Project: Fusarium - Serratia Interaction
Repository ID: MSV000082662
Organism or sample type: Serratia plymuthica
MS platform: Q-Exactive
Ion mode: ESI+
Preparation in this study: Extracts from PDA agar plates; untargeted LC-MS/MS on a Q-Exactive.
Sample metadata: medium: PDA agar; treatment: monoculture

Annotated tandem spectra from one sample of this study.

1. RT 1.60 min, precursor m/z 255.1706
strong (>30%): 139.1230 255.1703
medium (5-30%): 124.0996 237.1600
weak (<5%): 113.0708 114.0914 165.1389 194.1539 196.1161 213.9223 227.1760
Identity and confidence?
Ion formula probably C13H23N2O3+. Confidence 0.60.
Assigned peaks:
  255.1703 = C13H23N2O3+ precursor
  237.1600 = C13H21N2O2+ loss of H2O
  139.1230 = C8H15N2+

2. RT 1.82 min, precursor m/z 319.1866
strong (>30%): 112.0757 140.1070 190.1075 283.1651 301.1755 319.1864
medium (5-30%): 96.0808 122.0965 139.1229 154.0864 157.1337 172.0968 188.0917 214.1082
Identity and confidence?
Likely formula C14H26N2O6 ([M+H]+, ion C14H27N2O6+). Confidence 0.76.
Assigned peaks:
  319.1864 = C14H27N2O6+ precursor
  301.1755 = C14H25N2O5+ loss of H2O
  283.1651 = C14H23N2O4+ loss of 2 H2O
  214.1082 = C10H16NO4+
  190.1075 = C8H16NO4+
  188.0917 = C8H14NO4+
  172.0968 = C8H14NO3+
  157.1337 = C8H17N2O+
  154.0864 = C8H12NO2+
  140.1070 = C8H14NO+
  139.1229 = C8H15N2+
  122.0965 = C8H12N+
  112.0757 = C6H10NO+
  96.0808 = C6H10N+

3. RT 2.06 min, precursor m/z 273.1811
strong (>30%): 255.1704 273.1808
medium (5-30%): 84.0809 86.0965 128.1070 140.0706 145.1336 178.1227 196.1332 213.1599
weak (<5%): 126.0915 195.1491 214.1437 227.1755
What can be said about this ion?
Likely formula C13H24N2O4 ([M+H]+, ion C13H25N2O4+). Confidence 0.98.
Assigned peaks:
  273.1808 = C13H25N2O4+ precursor
  255.1704 = C13H23N2O3+ loss of H2O
  227.1755 = C12H23N2O2+ loss of CH2O2
  214.1437 = C11H20NO3+ loss of C2H5NO
  213.1599 = C11H21N2O2+ loss of C2H4O2
  196.1332 = C11H18NO2+ loss of C2H7NO2
  195.1491 = C11H19N2O+ loss of C2H6O3
  178.1227 = C11H16NO+ loss of C2H9NO3
  145.1336 = C7H17N2O+
  140.0706 = C7H10NO2+
  128.1070 = C7H14NO+
  126.0915 = C7H12NO+
  86.0965 = C5H12N+
  84.0809 = C5H10N+
Structure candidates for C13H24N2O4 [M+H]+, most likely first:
  CC(=O)NCCCCCNC(=O)CCCCC(=O)O (in silico), p=19%
  something else, p=81%

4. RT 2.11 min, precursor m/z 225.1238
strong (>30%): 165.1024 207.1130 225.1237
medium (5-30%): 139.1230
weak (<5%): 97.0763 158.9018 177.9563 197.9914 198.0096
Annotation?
Likely formula C11H16N2O3 ([M+H]+, ion C11H17N2O3+). Confidence 0.96.
Assigned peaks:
  225.1237 = C11H17N2O3+ precursor
  207.1130 = C11H15N2O2+ loss of H2O
  165.1024 = C9H13N2O+ loss of C2H4O2
  139.1230 = C8H15N2+ loss of C3H2O3

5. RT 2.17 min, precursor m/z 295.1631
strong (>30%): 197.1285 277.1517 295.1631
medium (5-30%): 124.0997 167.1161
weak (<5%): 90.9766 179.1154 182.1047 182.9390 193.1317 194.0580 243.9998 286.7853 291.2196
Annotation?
Likely formula C13H24N2O4 ([M+Na]+, ion C13H24N2NaO4+). Another ion of the same compound would help confirm this. Confidence 0.91.
Assigned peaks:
  295.1631 = C13H24N2NaO4+ precursor
  277.1517 = C13H22N2NaO3+ loss of H2O
  197.1285 = C10H17N2O2+ loss of C3H7NaO2
  193.1317 = C9H18N2NaO+
  167.1161 = C7H16N2NaO+

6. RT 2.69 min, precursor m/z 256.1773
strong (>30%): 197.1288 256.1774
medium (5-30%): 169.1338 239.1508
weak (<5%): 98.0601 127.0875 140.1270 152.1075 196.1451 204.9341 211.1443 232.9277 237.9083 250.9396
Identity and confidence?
Likely formula C11H21N5O2 ([M+H]+, ion C11H22N5O2+). Class: Carboxylic acids and derivatives. Confidence 0.99.
Assigned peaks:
  256.1774 = C11H22N5O2+ precursor
  239.1508 = C11H19N4O2+ loss of NH3
  197.1288 = C10H17N2O2+ loss of CH5N3
  169.1338 = C9H17N2O+ loss of C2H5N3O
  98.0601 = C5H8NO+
Structure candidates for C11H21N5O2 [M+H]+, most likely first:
  CC(C)C1NC(=O)C(CCCNC(=N)N)NC1=O (in silico), p=15%
  CC1CC(C(N)=O)NC(=O)C1CCCN=C(N)N, p=3%
  CC1CC(NC(=O)CCCCN=C(N)N)C(=O)N1, p=3%
  something else, p=79%

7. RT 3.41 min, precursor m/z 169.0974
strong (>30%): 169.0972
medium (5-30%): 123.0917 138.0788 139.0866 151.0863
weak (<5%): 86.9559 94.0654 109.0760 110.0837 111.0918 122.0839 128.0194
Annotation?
Likely formula C8H12N2O2 ([M+H]+, ion C8H13N2O2+). Confidence 0.99.
Assigned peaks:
  169.0972 = C8H13N2O2+ precursor
  151.0863 = C8H11N2O+ loss of H2O
  139.0866 = C7H11N2O+ loss of CH2O
  138.0788 = C7H10N2O+•
  123.0917 = C7H11N2+ loss of CH2O2
  122.0839 = C7H10N2+•
  111.0918 = C6H11N2+ loss of C2H2O2
  109.0760 = C6H9N2+ loss of C2H4O2
  94.0654 = C6H8N+ loss of C2H5NO2
Structure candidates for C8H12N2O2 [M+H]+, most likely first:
  2-[5-(2-hydroxyethyl)pyrazin-2-yl]ethanol, OCCc1cnc(CCO)cn1, p=11%
  Cc1cnc(C(O)CO)c(C)n1 (in silico), p=5%
  Cc1ncc(C(O)CO)c(C)n1 (in silico), p=4%
  Cc1ncc(C(O)CO)nc1C (in silico), p=3%
  something else, p=77%

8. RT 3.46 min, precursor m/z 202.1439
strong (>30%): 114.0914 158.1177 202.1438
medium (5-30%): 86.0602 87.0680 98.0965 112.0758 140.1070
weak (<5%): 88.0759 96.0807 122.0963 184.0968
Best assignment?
Likely formula C10H19NO3 ([M+H]+, ion C10H20NO3+). Confidence 0.90.
Assigned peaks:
  202.1438 = C10H20NO3+ precursor
  158.1177 = C8H16NO2+ loss of C2H4O
  140.1070 = C8H14NO+ loss of C2H6O2
  114.0914 = C6H12NO+ loss of C4H8O2
  112.0758 = C6H10NO+ loss of C4H10O2
  98.0965 = C6H12N+
  86.0602 = C4H8NO+

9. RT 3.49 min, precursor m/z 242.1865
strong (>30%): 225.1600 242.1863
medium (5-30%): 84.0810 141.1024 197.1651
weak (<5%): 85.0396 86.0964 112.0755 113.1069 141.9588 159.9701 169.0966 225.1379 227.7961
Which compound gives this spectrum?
Likely formula C12H23N3O2 ([M+H]+, ion C12H24N3O2+). Confidence 0.73.
Assigned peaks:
  242.1863 = C12H24N3O2+ precursor
  225.1600 = C12H21N2O2+ loss of NH3
  197.1651 = C11H21N2O+ loss of CH3NO
  141.1024 = C7H13N2O+
  86.0964 = C5H12N+
  84.0810 = C5H10N+
Structure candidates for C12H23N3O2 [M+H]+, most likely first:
  3-(4-aminobutyl)-6-(2-methylpropyl)piperazine-2,5-dione, CC(C)CC1NC(=O)C(CCCCN)NC1=O, p=40%
  3-(4-aminobutyl)-6-[(2S)-butan-2-yl]piperazine-2,5-dione, CCC(C)C1NC(=O)C(CCCCN)NC1=O (in silico), p=10%
  something else, p=50%

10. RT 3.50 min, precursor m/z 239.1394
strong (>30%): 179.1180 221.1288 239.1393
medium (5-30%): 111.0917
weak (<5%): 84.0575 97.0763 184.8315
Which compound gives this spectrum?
The ion is C12H19N2O3+. Confidence 0.99.
Assigned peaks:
  239.1393 = C12H19N2O3+ precursor
  221.1288 = C12H17N2O2+ loss of H2O
  179.1180 = C10H15N2O+ loss of C2H4O2
  111.0917 = C6H11N2+
  97.0763 = C5H9N2+

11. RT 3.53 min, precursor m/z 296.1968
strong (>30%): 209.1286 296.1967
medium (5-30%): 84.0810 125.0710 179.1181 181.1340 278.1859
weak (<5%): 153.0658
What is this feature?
Likely formula C15H25N3O3 ([M+H]+, ion C15H26N3O3+). Confidence 0.96.
Assigned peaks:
  296.1967 = C15H26N3O3+ precursor
  278.1859 = C15H24N3O2+ loss of H2O
  209.1286 = C11H17N2O2+ loss of C4H9NO
  181.1340 = C10H17N2O+
  179.1181 = C10H15N2O+
  125.0710 = C6H9N2O+
  84.0810 = C5H10N+

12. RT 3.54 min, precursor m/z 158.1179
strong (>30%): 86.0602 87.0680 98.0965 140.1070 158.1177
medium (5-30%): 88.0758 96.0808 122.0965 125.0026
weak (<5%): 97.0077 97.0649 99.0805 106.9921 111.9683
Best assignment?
The ion is C8H16NO2+. Confidence 1.00.
Assigned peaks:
  158.1177 = C8H16NO2+ precursor
  140.1070 = C8H14NO+ loss of H2O
  122.0965 = C8H12N+ loss of 2 H2O
  98.0965 = C6H12N+ loss of C2H4O2
  96.0808 = C6H10N+ loss of C2H6O2
  88.0758 = C4H10NO+ loss of C4H6O
  86.0602 = C4H8NO+ loss of C4H8O

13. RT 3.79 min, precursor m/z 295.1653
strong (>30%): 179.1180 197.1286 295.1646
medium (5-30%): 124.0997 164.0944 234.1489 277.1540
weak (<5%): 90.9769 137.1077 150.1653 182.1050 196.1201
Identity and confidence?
The ion is C15H23N2O4+. Confidence 0.94.
Assigned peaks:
  295.1646 = C15H23N2O4+ precursor
  277.1540 = C15H21N2O3+ loss of H2O
  234.1489 = C14H20NO2+ loss of CH3NO2
  197.1286 = C10H17N2O2+ loss of C5H6O2
  179.1180 = C10H15N2O+
  164.0944 = C9H12N2O+•

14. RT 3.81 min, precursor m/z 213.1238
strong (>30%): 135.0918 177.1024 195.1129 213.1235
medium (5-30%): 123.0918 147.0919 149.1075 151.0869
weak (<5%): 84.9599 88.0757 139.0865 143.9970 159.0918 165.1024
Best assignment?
Likely formula C10H16N2O3 ([M+H]+, ion C10H17N2O3+). Class: Diazines. Confidence 0.99.
Assigned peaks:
  213.1235 = C10H17N2O3+ precursor
  195.1129 = C10H15N2O2+ loss of H2O
  177.1024 = C10H13N2O+ loss of 2 H2O
  165.1024 = C9H13N2O+ loss of CH4O2
  159.0918 = C10H11N2+ loss of 3 H2O
  151.0869 = C8H11N2O+ loss of C2H6O2
  149.1075 = C9H13N2+ loss of CH2O2 + H2O
  147.0919 = C9H11N2+ loss of CH6O3
  135.0918 = C8H11N2+ loss of C2H6O3
  123.0918 = C7H11N2+ loss of C3H6O3
  88.0757 = C4H10NO+
Structure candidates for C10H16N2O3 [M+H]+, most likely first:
  Cc1cnc(C)c(CC(O)C(O)CO)n1 (in silico), p=8%
  4-(5,6-dimethylpyrazin-2-yl)butane-1,2,3-triol, Cc1ncc(CC(O)C(O)CO)nc1C, p=7%
  Cc1cnc(CC(O)C(O)CO)c(C)n1 (in silico), p=4%
  something else, p=81%

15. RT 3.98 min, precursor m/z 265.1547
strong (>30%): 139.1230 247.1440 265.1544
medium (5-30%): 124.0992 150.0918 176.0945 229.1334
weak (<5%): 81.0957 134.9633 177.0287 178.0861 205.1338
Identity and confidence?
Ion formula probably C14H21N2O3+. Confidence 0.89.
Assigned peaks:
  265.1544 = C14H21N2O3+ precursor
  247.1440 = C14H19N2O2+ loss of H2O
  229.1334 = C14H17N2O+ loss of 2 H2O
  205.1338 = C12H17N2O+ loss of C2H4O2
  176.0945 = C10H12N2O+•
  150.0918 = C9H12NO+
  139.1230 = C8H15N2+

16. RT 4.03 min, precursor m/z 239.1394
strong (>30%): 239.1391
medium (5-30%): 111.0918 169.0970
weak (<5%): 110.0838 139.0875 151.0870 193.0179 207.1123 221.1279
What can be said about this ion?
Ion formula probably C12H19N2O3+. Confidence 0.69.
Assigned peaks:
  239.1391 = C12H19N2O3+ precursor
  221.1279 = C12H17N2O2+ loss of H2O
  207.1123 = C11H15N2O2+ loss of CH4O
  169.0970 = C8H13N2O2+ loss of C4H6O
  151.0870 = C8H11N2O+ loss of C4H8O2
  139.0875 = C7H11N2O+
  111.0918 = C6H11N2+

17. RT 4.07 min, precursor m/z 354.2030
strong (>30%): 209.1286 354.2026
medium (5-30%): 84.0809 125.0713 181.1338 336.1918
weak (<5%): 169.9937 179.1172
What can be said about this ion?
Ion formula probably C17H28N3O5+. Confidence 0.86.
Assigned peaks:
  354.2026 = C17H28N3O5+ precursor
  336.1918 = C17H26N3O4+ loss of H2O
  209.1286 = C11H17N2O2+
  181.1338 = C10H17N2O+
  125.0713 = C6H9N2O+
  84.0809 = C5H10N+

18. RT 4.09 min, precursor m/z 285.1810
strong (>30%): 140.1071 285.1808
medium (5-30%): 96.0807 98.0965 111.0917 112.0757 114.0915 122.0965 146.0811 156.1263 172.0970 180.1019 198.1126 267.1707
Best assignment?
The ion is C14H25N2O4+. Confidence 0.98.
Assigned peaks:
  285.1808 = C14H25N2O4+ precursor
  267.1707 = C14H23N2O3+ loss of H2O
  198.1126 = C10H16NO3+ loss of C4H9NO
  180.1019 = C10H14NO2+
  172.0970 = C8H14NO3+
  146.0811 = C6H12NO3+
  140.1071 = C8H14NO+
  122.0965 = C8H12N+
  114.0915 = C6H12NO+
  112.0757 = C6H10NO+
  111.0917 = C6H11N2+
  98.0965 = C6H12N+
  96.0807 = C6H10N+

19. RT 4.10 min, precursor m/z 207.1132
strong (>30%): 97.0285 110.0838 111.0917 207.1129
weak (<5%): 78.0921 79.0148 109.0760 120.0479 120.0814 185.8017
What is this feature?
The ion is C11H15N2O2+. Confidence 0.96.
Assigned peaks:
  207.1129 = C11H15N2O2+ precursor
  111.0917 = C6H11N2+ loss of C5H4O2
  97.0285 = C5H5O2+
Structure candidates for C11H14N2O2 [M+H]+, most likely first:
  2-(2,5-dimethylpyrazol-3-yl)-1-(furan-3-yl)ethanol, Cc1cc(CC(O)c2ccoc2)n(C)n1, p=26%
  2-(2,5-dimethylpyrazol-3-yl)-1-(furan-2-yl)ethanol, Cc1cc(CC(O)c2ccco2)n(C)n1, p=4%
  2-(1,3,5-trimethylpyrazol-4-yl)-2,3-dihydropyran-4-one, Cc1nn(C)c(C)c1C1CC(=O)C=CO1, p=4%
  something else, p=66%

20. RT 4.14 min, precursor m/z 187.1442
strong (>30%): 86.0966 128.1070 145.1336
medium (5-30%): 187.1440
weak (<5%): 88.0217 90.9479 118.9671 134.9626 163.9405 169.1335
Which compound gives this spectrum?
C9H18N2O2, seen as [M+H]+; assigned to N-(5-acetamidopentyl)acetamide, CC(=O)NCCCCCNC(C)=O. Class: Carboxylic acids and derivatives. Confidence 1.00.
Assigned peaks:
  187.1440 = C9H19N2O2+ precursor
  145.1336 = C7H17N2O+ loss of C2H2O
  128.1070 = C7H14NO+ (*CCCCCNC(C)=O)
  86.0966 = C5H12N+
Structure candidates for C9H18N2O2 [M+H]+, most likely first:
  N-(5-acetamidopentyl)acetamide, CC(=O)NCCCCCNC(C)=O, p=100%
  something else, p=0%

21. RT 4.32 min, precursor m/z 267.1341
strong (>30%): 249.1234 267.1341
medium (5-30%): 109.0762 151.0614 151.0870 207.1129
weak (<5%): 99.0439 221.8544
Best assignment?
The ion is C13H19N2O4+. Confidence 0.98.
Assigned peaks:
  267.1341 = C13H19N2O4+ precursor
  249.1234 = C13H17N2O3+ loss of H2O
  207.1129 = C11H15N2O2+ loss of C2H4O2
  151.0870 = C8H11N2O+
  109.0762 = C6H9N2+
  99.0439 = C5H7O2+

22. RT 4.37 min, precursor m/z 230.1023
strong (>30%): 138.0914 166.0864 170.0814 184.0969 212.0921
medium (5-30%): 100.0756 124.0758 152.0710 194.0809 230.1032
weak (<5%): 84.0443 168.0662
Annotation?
Likely formula C10H15NO5 ([M+H]+, ion C10H16NO5+). Class: Carboxylic acids and derivatives. Confidence 0.86.
Assigned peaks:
  230.1032 = C10H16NO5+ precursor
  212.0921 = C10H14NO4+ loss of H2O
  194.0809 = C10H12NO3+ loss of 2 H2O
  184.0969 = C9H14NO3+ loss of CH2O2
  170.0814 = C8H12NO3+ loss of C2H4O2
  166.0864 = C9H12NO2+ loss of CH2O2 + H2O
  152.0710 = C8H10NO2+ loss of C2H6O3
  138.0914 = C8H12NO+ loss of C2H4O4
  124.0758 = C7H10NO+
  100.0756 = C5H10NO+
Structure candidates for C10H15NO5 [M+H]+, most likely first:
  2-(2-oxopiperidin-1-yl)pentanedioic acid, O=C(O)CCC(C(=O)O)N1CCCCC1=O, p=44%
  CC(C)C(C(=O)O)N1C(=O)CCC1C(=O)O (in silico), p=8%
  something else, p=48%

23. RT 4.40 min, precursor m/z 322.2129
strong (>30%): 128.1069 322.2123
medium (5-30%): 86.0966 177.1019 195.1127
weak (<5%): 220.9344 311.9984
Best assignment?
Level 4: C17H27N3O3 | [M+H]+.
Assigned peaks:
  322.2123 = C17H28N3O3+ precursor
  195.1127 = C10H15N2O2+
  177.1019 = C10H13N2O+
  128.1069 = C7H14NO+
  86.0966 = C5H12N+

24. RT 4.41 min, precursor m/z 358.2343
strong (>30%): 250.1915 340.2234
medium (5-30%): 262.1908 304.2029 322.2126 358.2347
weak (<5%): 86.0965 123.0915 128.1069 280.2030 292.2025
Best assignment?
Level 4: C17H31N3O5 | [M+H]+.
Assigned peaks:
  358.2347 = C17H32N3O5+ precursor
  340.2234 = C17H30N3O4+ loss of H2O
  322.2126 = C17H28N3O3+ loss of 2 H2O
  304.2029 = C17H26N3O2+ loss of 3 H2O
  262.1908 = C15H24N3O+ loss of C2H8O4
  250.1915 = C14H24N3O+

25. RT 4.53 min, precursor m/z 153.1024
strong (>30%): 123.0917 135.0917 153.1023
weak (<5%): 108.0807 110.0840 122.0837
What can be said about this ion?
Likely formula C8H12N2O ([M+H]+, ion C8H13N2O+). Confidence 0.97.
Assigned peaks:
  153.1023 = C8H13N2O+ precursor
  135.0917 = C8H11N2+ loss of H2O
  123.0917 = C7H11N2+ loss of CH2O
Structure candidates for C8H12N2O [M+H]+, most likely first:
  2-(3,6-dimethylpyrazin-2-yl)ethanol, Cc1cnc(C)c(CCO)n1, p=30%
  2-(5,6-dimethylpyrazin-2-yl)ethanol, Cc1ncc(CCO)nc1C, p=7%
  Cc1cnc(CCO)c(C)n1 (in silico), p=6%
  something else, p=57%

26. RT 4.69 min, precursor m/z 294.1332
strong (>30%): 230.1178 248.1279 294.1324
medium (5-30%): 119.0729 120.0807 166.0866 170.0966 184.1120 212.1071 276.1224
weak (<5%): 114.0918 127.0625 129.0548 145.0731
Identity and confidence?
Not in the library, but it fragments like 2-[[(1R)-1-carboxy-2-phenylethyl]amino]pentanedioic acid (O=C(O)CCC(NC(Cc1ccccc1)C(=O)O)C(=O)O) offset by -1.9793 = +CH2 -O. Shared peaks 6, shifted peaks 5. Ion C15H20NO5+, neutral C15H19NO5. Treat the relationship as a lead only.
Assigned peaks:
  294.1324 = C15H20NO5+ precursor
  248.1279 = C14H18NO3+ loss of CH2O2
  230.1178 = C14H16NO2+ loss of CH2O2 + H2O
  212.1071 = C14H14NO+ loss of CH6O4
  184.1120 = C13H14N+
  166.0866 = C9H12NO2+
  129.0548 = C6H9O3+
  120.0807 = C8H10N+

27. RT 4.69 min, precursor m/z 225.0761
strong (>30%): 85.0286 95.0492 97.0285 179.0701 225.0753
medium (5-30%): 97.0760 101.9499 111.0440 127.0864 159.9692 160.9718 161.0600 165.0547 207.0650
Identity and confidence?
The ion is C11H13O5+. Confidence 0.99.
Assigned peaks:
  225.0753 = C11H13O5+ precursor
  207.0650 = C11H11O4+ loss of H2O
  179.0701 = C10H11O3+ loss of CH2O2
  165.0547 = C9H9O3+ loss of C2H4O2
  161.0600 = C10H9O2+ loss of CH2O2 + H2O
  111.0440 = C6H7O2+
  97.0285 = C5H5O2+
  95.0492 = C6H7O+
  85.0286 = C4H5O2+

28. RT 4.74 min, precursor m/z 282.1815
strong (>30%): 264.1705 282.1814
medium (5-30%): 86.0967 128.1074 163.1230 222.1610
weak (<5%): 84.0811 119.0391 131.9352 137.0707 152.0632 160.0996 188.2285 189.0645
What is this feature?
Ion formula probably C14H24N3O3+. Confidence 0.65.
Assigned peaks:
  282.1814 = C14H24N3O3+ precursor
  264.1705 = C14H22N3O2+ loss of H2O
  222.1610 = C12H20N3O+ loss of C2H4O2
  163.1230 = C10H15N2+
  137.0707 = C7H9N2O+
  128.1074 = C7H14NO+
  86.0967 = C5H12N+

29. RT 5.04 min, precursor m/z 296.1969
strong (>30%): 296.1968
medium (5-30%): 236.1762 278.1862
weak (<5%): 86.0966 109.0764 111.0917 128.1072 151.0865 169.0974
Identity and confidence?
Likely formula C15H25N3O3 ([M+H]+, ion C15H26N3O3+). Confidence 0.78.
Assigned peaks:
  296.1968 = C15H26N3O3+ precursor
  278.1862 = C15H24N3O2+ loss of H2O
  236.1762 = C13H22N3O+ loss of C2H4O2
  151.0865 = C8H11N2O+
  128.1072 = C7H14NO+
  111.0917 = C6H11N2+
  109.0764 = C6H9N2+
  86.0966 = C5H12N+

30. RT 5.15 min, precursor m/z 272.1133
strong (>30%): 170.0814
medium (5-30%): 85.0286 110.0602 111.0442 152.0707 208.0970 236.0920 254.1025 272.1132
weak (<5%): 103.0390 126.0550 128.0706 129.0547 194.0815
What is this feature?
Likely formula C12H17NO6 ([M+H]+, ion C12H18NO6+). Confidence 0.73.
Assigned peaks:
  272.1132 = C12H18NO6+ precursor
  254.1025 = C12H16NO5+ loss of H2O
  236.0920 = C12H14NO4+ loss of 2 H2O
  208.0970 = C11H14NO3+ loss of CH2O2 + H2O
  170.0814 = C8H12NO3+
  152.0707 = C8H10NO2+
  129.0547 = C6H9O3+
  128.0706 = C6H10NO2+
  111.0442 = C6H7O2+
  110.0602 = C6H8NO+
  85.0286 = C4H5O2+
